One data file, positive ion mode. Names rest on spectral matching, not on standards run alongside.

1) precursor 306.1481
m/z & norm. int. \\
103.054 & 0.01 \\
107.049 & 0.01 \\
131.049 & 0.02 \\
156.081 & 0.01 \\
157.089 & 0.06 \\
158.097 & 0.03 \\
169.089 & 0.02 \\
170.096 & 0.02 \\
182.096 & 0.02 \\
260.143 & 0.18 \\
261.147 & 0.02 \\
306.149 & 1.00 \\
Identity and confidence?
C20H20NO2+; most likely C20H19NO2 as [M+H]+. No structure assigned. RT = 425 s.
Peak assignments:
306.149 = C20H20NO2+ (precursor)
260.143 = C19H18N+ (loss of CH2O2)
182.096 = C13H12N+
170.096 = C12H12N+
158.097 = C11H12N+
157.089 = C11H11N+•
156.081 = C11H10N+
131.049 = C9H7O+
107.049 = C7H7O+
103.054 = C8H7+
Ranked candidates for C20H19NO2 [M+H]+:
2-(2-methyl-5-phenylpyrrol-1-yl)-3-phenylpropanoic acid, Cc1ccc(-c2ccccc2)n1C(Cc1ccccc1)C(=O)O (45%)
something else (55%)

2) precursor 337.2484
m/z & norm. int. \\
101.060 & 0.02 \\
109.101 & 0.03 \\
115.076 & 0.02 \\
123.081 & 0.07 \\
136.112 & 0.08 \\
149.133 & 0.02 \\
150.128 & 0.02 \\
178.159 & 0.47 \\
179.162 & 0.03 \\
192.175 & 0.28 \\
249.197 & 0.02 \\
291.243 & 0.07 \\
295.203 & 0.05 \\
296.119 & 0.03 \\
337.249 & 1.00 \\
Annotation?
C19H33N2O3+; most likely C19H32N2O3 as [M+H]+. No structure assigned. RT = 432 s.
Peak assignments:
337.249 = C19H33N2O3+ (precursor)
291.243 = C18H31N2O+ (loss of CH2O2)
249.197 = C15H25N2O+ (loss of C4H8O2)
192.175 = C13H22N+
178.159 = C12H20N+
150.128 = C10H16N+
149.133 = C11H17+
136.112 = C9H14N+
123.081 = C8H11O+
115.076 = C6H11O2+
109.101 = C8H13+
101.060 = C5H9O2+

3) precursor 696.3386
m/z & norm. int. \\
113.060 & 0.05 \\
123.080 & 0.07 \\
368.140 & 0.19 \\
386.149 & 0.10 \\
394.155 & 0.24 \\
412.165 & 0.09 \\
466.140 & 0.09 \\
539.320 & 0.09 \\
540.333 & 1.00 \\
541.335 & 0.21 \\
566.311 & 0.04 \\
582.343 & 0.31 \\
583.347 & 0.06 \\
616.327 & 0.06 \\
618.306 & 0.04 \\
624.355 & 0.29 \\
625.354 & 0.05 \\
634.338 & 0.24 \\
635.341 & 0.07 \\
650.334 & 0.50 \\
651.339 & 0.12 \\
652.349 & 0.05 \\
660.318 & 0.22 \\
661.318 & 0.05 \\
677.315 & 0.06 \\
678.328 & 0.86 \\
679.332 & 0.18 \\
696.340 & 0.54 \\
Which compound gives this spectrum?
Best formula C37H44F3N5O5 as [M+H]+; not identified further. RT = 434 s.
Peak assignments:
696.340 = C37H45F3N5O5+ (precursor)
678.328 = C37H43F3N5O4+ (loss of H2O)
660.318 = C37H41F3N5O3+ (loss of 2 H2O)
652.349 = C36H45F3N5O3+ (loss of CO2)
650.334 = C36H43F3N5O3+ (loss of CH2O2)
624.355 = C35H45F3N5O2+ (loss of C2O3)
386.149 = C23H20N3O3+
123.080 = C8H11O+
113.060 = C6H9O2+

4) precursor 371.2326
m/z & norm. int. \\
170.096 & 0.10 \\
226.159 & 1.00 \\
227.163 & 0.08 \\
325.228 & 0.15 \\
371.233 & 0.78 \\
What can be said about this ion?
Ion formula probably C22H31N2O3+. RT = 435 s.
Peak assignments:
371.233 = C22H31N2O3+ (precursor)
325.228 = C21H29N2O+ (loss of CH2O2)
226.159 = C16H20N+
170.096 = C12H12N+

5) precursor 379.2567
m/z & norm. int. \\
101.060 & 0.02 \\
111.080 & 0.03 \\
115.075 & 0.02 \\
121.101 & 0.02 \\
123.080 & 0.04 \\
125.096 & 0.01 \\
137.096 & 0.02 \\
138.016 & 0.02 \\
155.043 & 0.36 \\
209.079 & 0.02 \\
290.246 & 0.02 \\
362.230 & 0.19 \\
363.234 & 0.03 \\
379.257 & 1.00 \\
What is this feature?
C19H36N2NaO4+; most likely C19H36N2O4 as [M+Na]+. No structure assigned. RT = 438 s.
Peak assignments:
379.257 = C19H36N2NaO4+ (precursor)
362.230 = C19H33NNaO4+ (loss of NH3)
290.246 = C17H33NNaO+ (loss of C2H3NO3)
209.079 = C9H14NaO4+
155.043 = C4H8N2NaO3+
138.016 = C4H5NNaO3+
137.096 = C9H13O+
125.096 = C8H13O+
123.080 = C8H11O+
121.101 = C9H13+
115.075 = C6H11O2+
111.080 = C7H11O+
101.060 = C5H9O2+
Ranked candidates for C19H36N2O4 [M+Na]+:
4-amino-4-oxo-2-(pentadecanoylamino)butanoic acid, CCCCCCCCCCCCCCC(=O)NC(CC(N)=O)C(=O)O (in silico) (9%)
something else (91%)

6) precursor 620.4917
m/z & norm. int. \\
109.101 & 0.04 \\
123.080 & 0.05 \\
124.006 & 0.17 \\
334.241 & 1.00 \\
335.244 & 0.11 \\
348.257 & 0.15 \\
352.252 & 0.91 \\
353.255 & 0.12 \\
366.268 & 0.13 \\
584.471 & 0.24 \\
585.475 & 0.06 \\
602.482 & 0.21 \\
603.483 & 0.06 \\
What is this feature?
C34H70NO6S+; most likely C34H69NO6S as [M+H]+. No structure assigned. Likely class: Fatty Acyls. RT = 457 s.
Peak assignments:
602.482 = C34H68NO5S+ (loss of H2O)
584.471 = C34H66NO4S+ (loss of 2 H2O)
366.268 = C18H40NO4S+
352.252 = C17H38NO4S+
348.257 = C18H38NO3S+
334.241 = C17H36NO3S+
124.006 = C2H6NO3S+
123.080 = C8H11O+
109.101 = C8H13+
Ranked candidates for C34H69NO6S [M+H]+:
Sulfobacin A, CC(C)CCCCCCCCCCCC(O)CC(=O)NC(CS(=O)(=O)O)C(O)CCCCCCCCCCCC(C)C (40%)
CCCCCCCCCCCCCCCC(O)C(=O)NC(CS(=O)(=O)O)C(O)CCCCCCCCCCCCCC (8%)
something else (52%)

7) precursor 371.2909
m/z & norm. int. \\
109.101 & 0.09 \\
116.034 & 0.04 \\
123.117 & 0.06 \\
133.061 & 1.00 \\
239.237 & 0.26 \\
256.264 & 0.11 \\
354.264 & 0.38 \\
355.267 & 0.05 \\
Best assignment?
C20H38N2O4, [M+H]+: CCCCCCCCCCCCCCCC(=O)NC(CC(N)=O)C(=O)O or an isomer (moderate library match). Chain, branch and double-bond positions are not determined. RT = 458 s.
Peak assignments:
354.264 = C20H36NO4+ (loss of NH3)
256.264 = C16H34NO+
239.237 = C16H31O+
133.061 = C4H9N2O3+
123.117 = C9H15+
116.034 = C4H6NO3+
109.101 = C8H13+

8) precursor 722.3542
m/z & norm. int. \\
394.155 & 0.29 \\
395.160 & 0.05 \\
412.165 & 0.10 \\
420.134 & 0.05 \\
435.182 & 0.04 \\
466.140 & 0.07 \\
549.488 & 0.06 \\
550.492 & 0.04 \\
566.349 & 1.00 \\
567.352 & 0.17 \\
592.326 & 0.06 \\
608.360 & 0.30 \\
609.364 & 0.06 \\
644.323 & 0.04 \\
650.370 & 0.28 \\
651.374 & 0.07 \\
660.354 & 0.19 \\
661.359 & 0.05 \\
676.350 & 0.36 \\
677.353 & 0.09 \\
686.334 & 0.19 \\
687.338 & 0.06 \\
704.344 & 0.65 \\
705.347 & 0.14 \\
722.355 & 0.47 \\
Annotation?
Best formula C39H46F3N5O5 as [M+H]+; not identified further. RT = 461 s.
Peak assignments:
722.355 = C39H47F3N5O5+ (precursor)
704.344 = C39H45F3N5O4+ (loss of H2O)
686.334 = C39H43F3N5O3+ (loss of 2 H2O)
676.350 = C38H45F3N5O3+ (loss of CH2O2)
650.370 = C37H47F3N5O2+ (loss of C2O3)
420.134 = C23H19FN3O4+
412.165 = C25H22N3O3+

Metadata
Sample origin: Bacillus sp. YR335
Instrument: Q Exactive
This injection: method: C18 reverse phase, positive mode, Q Exactive; medium: R2A; extract: methanol-water (1:1); material: culture supernatant; strain: Bacillus sp. YR335
Project: Populus trees 153 microbial isolates
